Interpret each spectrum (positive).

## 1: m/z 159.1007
81.069 31
97.064 363 C6H9O+ (loss of C2H6O2)
98.068 20
99.079 132 C6H11O+ (loss of C2H4O2)
113.095 72 C7H13O+ (loss of CH2O2)
116.929 13
123.054 16
123.081 64 C8H11O+ (loss of 2 H2O)
124.083 19
125.094 15
141.090 999 C8H13O2+ (loss of H2O)
142.092 41
147.014 14
159.101 173 precursor
Interpretation: Likely formula C8H14O3 ([M+H]+, ion C8H15O3+). It comes off at 1.1 min.
Chance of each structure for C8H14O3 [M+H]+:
  7-keto-n-caprylic acid, CC(=O)CCCCCC(=O)O: 0.10
  not listed: 0.90

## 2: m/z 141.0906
81.070 86 C6H9+ (loss of C2H4O2)
83.086 24
85.068 35
95.086 155 C7H11+ (loss of CH2O2)
97.064 879 C6H9O+ (loss of C2H4O)
98.067 27
99.081 62
107.085 29
113.095 197 C7H13O+ (loss of CO)
118.044 89
122.063 49
123.080 204 C8H11O+ (loss of H2O)
130.044 25
141.090 999 precursor
Interpretation: Composition C8H13O2+; not identified further. It comes off at 1.1 min.

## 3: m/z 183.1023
81.070 27 C6H9+ (loss of C4H6O3)
93.070 39 C7H9+ (loss of C3H6O3)
95.084 40 C7H11+ (loss of C3H4O3)
97.065 47 C6H9O+ (loss of C4H6O2)
99.043 43 C5H7O2+ (loss of C5H8O)
119.085 34 C9H11+ (loss of CH2O2 + H2O)
123.079 94 C8H11O+ (loss of C2H4O2)
125.059 177 C7H9O2+ (loss of C3H6O)
133.030 36
137.096 127 C9H13O+ (loss of CH2O2)
141.090 33 C8H13O2+ (loss of C2H2O)
155.105 110 C9H15O2+ (loss of CO)
165.091 350 C10H13O2+ (loss of H2O)
183.100 999 precursor
Interpretation: Likely formula C10H14O3 ([M+H]+, ion C10H15O3+). It comes off at 1.3 min.

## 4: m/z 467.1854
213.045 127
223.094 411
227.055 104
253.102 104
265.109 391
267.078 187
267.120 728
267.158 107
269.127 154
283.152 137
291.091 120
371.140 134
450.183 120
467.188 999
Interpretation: Unassigned. It comes off at 1.5 min.

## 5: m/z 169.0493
109.027 38
109.064 39
111.008 32 C5H3O3+ (loss of C3H6O)
111.042 41
123.079 33
126.031 100 C6H6O3+•
127.037 16
141.054 337 C7H9O3+ (loss of CO)
141.105 13
142.057 23
151.039 25 C8H7O3+ (loss of H2O)
151.073 82
154.028 13
169.049 999
Interpretation: Likely formula C8H8O4 ([M+H]+, ion C8H9O4+). It comes off at 1.6 min.
Chance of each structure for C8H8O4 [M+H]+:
  2,6-Dimethoxyquinone, COC1=CC(=O)C=C(OC)C1=O: 0.10
  3-methoxy-5-methylcyclohex-5-ene-1,2,4-trione, COC1C(=O)C(=O)C=C(C)C1=O: 0.08
  not listed: 0.82

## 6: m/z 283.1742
89.060 862 C4H9O2+ (*CCOCCO)
99.042 48
133.086 862 C6H13O3+ (*CCOCCOCCO)
134.091 171
151.099 45
163.069 46
169.052 47
177.112 308 C8H17O4+ (*CCOCCOCCOCCO)
195.122 92 C8H19O5+ (*OCCOCCOCCOCCO)
207.065 58
221.138 50 C10H21O5+ (*CCOCCOCCOCCOCCO)
239.140 71
281.157 47
283.173 999 precursor
Interpretation: [M+H]+ of C12H26O7: Hexaethylene glycol, OCCOCCOCCOCCOCCOCCO. It comes off at 1.7 min.
Chance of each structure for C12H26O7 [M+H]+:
  Hexaethylene glycol, OCCOCCOCCOCCOCCOCCO: 0.91
  not listed: 0.09

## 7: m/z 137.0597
94.041 96 C6H6O+•
95.049 56 C6H7O+ (loss of C2H2O)
108.089 49
113.042 90
119.060 51
122.037 180 C7H6O2+•
123.037 45
137.059 999 precursor
Interpretation: Composition C8H9O2+; not identified further. It comes off at 1.7 min.

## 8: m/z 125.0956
79.055 18
81.070 15 C6H9+ (loss of C2H4O)
83.048 76 C5H7O+ (loss of C3H6)
83.085 94 C6H11+ (loss of C2H2O)
84.960 54
93.032 31
95.048 15 C6H7O+ (loss of C2H6)
96.057 20
97.067 12
107.060 17
107.085 355 C8H11+ (loss of H2O)
108.094 18
125.096 999 precursor
Interpretation: Composition C8H13O+; not identified further. It comes off at 2.3 min.

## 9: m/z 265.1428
105.069 60 C8H9+ (loss of C7H12O4)
111.043 106 C6H7O2+ (loss of C9H14O2)
119.085 41 C9H11+ (loss of C6H10O4)
147.079 36 C10H11O+ (loss of C5H10O3)
155.107 38 C9H15O2+ (loss of C6H6O2)
159.079 55 C11H11O+ (loss of C4H10O3)
159.115 73 C12H15+ (loss of C3H6O4)
175.076 72
187.111 59 C13H15O+ (loss of C2H6O3)
193.086 175 C11H13O3+ (loss of C4H8O)
211.115 43
217.121 36 C14H17O2+ (loss of CH4O2)
247.132 58 C15H19O3+ (loss of H2O)
265.142 999 precursor
Interpretation: Composition C15H21O4+; not identified further. It comes off at 2.3 min.

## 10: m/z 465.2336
109.100 42
115.037 59
133.048 192 C5H9O4+
135.117 166 C10H15+
149.064 38
153.127 999 C10H17O+
154.128 99
163.061 39
171.137 91 C10H19O2+
267.158 62 C15H23O4+ (loss of C6H14O7)
281.133 47
283.154 77 C15H23O5+ (loss of C6H14O6)
295.102 37
465.230 102 precursor
Interpretation: Composition C21H37O11+; not identified further. It comes off at 2.4 min.

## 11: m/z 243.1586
83.050 88
85.064 221 C5H9O+ (loss of C8H14O3)
93.068 95
95.048 111 C6H7O+ (loss of C7H16O3)
99.043 255 C5H7O2+ (loss of C8H16O2)
107.085 335 C8H11+ (loss of C5H12O4)
125.095 711 C8H13O+ (loss of C5H10O3)
127.109 126
137.096 100 C9H13O+ (loss of C4H10O3)
143.105 999 C8H15O2+ (loss of C5H8O2)
149.096 126 C10H13O+ (loss of C3H10O3)
207.138 174
225.145 163
243.158 342 precursor
Interpretation: Composition C13H23O4+; not identified further. It comes off at 2.7 min.

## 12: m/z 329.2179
116.071 34 C5H10NO2+
130.094 28
137.097 29
155.107 194 C9H15O2+ (loss of C6H14N4O2)
156.111 25
158.091 62 C6H12N3O2+ (loss of C9H17NO2)
169.048 59 C6H7N3O3+•
170.056 59 C6H8N3O3+ (loss of C9H21NO)
175.119 122 C6H15N4O2+ (loss of C9H14O2)
207.060 27
209.116 34 C12H17O3+ (loss of C3H12N4O)
308.147 62
311.213 34
329.218 999 precursor
Interpretation: Composition C15H29N4O4+; not identified further. Class: Carboxylic acids and derivatives. It comes off at 2.7 min.

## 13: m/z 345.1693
122.035 41
131.049 49 C9H7O+
133.064 141 C9H9O+
135.077 37
137.059 999 C8H9O2+ (*Cc1ccc(O)c(OC)c1)
138.063 103
145.063 37 C10H9O+
151.074 45
163.075 343 C10H11O2+ (loss of C10H14O3)
164.078 43
181.049 123
295.133 115
327.158 105 C20H23O4+ (loss of H2O)
328.163 39
Interpretation: C20H26O6, seen as [M+H-H2O]+. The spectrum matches Secoisolariciresinol, COc1cc(CC(CO)C(CO)Cc2ccc(O)c(OC)c2)ccc1O (MSI level 2). Belongs to Lignans, neolignans and related compounds / Dibenzylbutane lignans. It comes off at 2.8 min.

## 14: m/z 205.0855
115.054 259 C9H7+ (loss of C3H6O3)
116.056 94
117.069 215 C9H9+ (loss of C3H4O3)
130.042 83
145.064 567 C10H9O+ (loss of C2H4O2)
146.068 123
147.045 138
149.096 55 C10H13O+ (loss of C2O2)
155.062 166
173.059 999 C11H9O2+ (loss of CH4O)
174.063 90
190.061 746 C11H10O3+•
191.067 142
205.086 736 precursor
Interpretation: Composition C12H13O3+; not identified further. It comes off at 2.9 min.

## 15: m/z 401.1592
89.060 999 C4H9O2+
133.086 751 C6H13O3+
145.084 182
167.070 439 C9H11O3+
177.112 267 C8H17O4+
211.092 170
217.086 424 C13H13O3+ (loss of C9H12O4)
247.096 122 C14H15O4+ (loss of C8H10O3)
315.084 164 C17H15O6+ (loss of C5H10O)
330.109 230 C18H18O6+•
331.115 174 C18H19O6+ (loss of C4H6O)
383.149 424 C22H23O6+ (loss of H2O)
399.205 289
401.158 398 precursor
Interpretation: Composition C22H25O7+; not identified further. It comes off at 2.9 min.
Chance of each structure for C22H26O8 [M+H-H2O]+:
  syringaresinol, COc1cc(C2OCC3C(c4cc(OC)c(O)c(OC)c4)OCC23)cc(OC)c1O: 0.13
  not listed: 0.87

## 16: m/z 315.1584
105.070 49 C8H9+
107.049 999 C7H7O+
107.087 29
108.052 80
133.064 758 C9H9O+ (loss of C10H14O3)
133.097 31
134.068 64
149.059 102
177.088 53
191.105 126
237.085 42
295.223 53
297.148 122
313.144 32
Interpretation: Tentative: Platyphyllonol (C19H22O4, [M+H]+), O=C(CCc1ccc(O)cc1)CC(O)CCc1ccc(O)cc1, or a close isomer. It comes off at 3.1 min.

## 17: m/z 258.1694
86.060 255 C4H8NO+ (loss of C9H16O3)
95.084 183 C7H11+ (loss of C6H13NO4)
104.070 361 C4H10NO2+ (loss of C9H14O2)
109.102 115
137.096 174 C9H13O+ (loss of C4H11NO3)
141.085 90
145.100 93 C11H13+ (loss of C2H11NO4)
155.106 999 C9H15O2+ (loss of C4H9NO2)
156.119 64
168.123 68
202.112 64
212.093 106
240.158 117 C13H22NO3+ (loss of H2O)
258.171 475 precursor
Interpretation: Composition C13H24NO4+; not identified further. It comes off at 3.3 min.

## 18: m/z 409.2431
125.094 20
179.107 20
215.127 999 C11H19O4+ (loss of C8H18O5)
216.131 85
251.127 73
252.125 22
259.154 69 C13H23O5+ (loss of C6H14O4)
291.155 18
293.137 19
303.177 56
347.205 20
391.232 232 C19H35O8+ (loss of H2O)
392.238 38
407.204 231
Interpretation: Likely formula C19H36O9 ([M+H]+, ion C19H37O9+). It comes off at 3.5 min.
Chance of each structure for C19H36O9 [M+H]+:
  O=C(O)CCCCCCCC(=O)OCCOCCOCCOCCOCCO (in silico): 0.20
  not listed: 0.80

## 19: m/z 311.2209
99.080 157 C6H11O+
123.080 232 C8H11O+ (loss of C10H20O3)
125.095 248 C8H13O+ (loss of C10H18O3)
127.111 184 C8H15O+ (loss of C10H16O3)
155.107 300 C9H15O2+ (loss of C9H16O2)
193.158 280 C13H21O+ (loss of C5H10O3)
209.114 299
211.169 999 C13H23O2+ (loss of C5H8O2)
212.172 160
275.202 517
293.211 739 C18H29O3+ (loss of H2O)
294.213 165
295.191 306
311.221 340 precursor
Interpretation: Composition C18H31O4+; not identified further. It comes off at 3.6 min.

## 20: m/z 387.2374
83.086 65 C6H11+
97.100 113 C7H13+
107.084 35 C8H11+
125.096 212 C8H13O+
135.080 43 C9H11O+
153.087 33
171.101 125 C9H15O3+
172.104 30
189.110 66
227.123 30
351.215 28 C20H31O5+ (loss of 2 H2O)
369.224 105 C20H33O6+ (loss of H2O)
385.215 35
387.237 999 precursor
Interpretation: Composition C20H35O7+; not identified further. It comes off at 4.0 min.
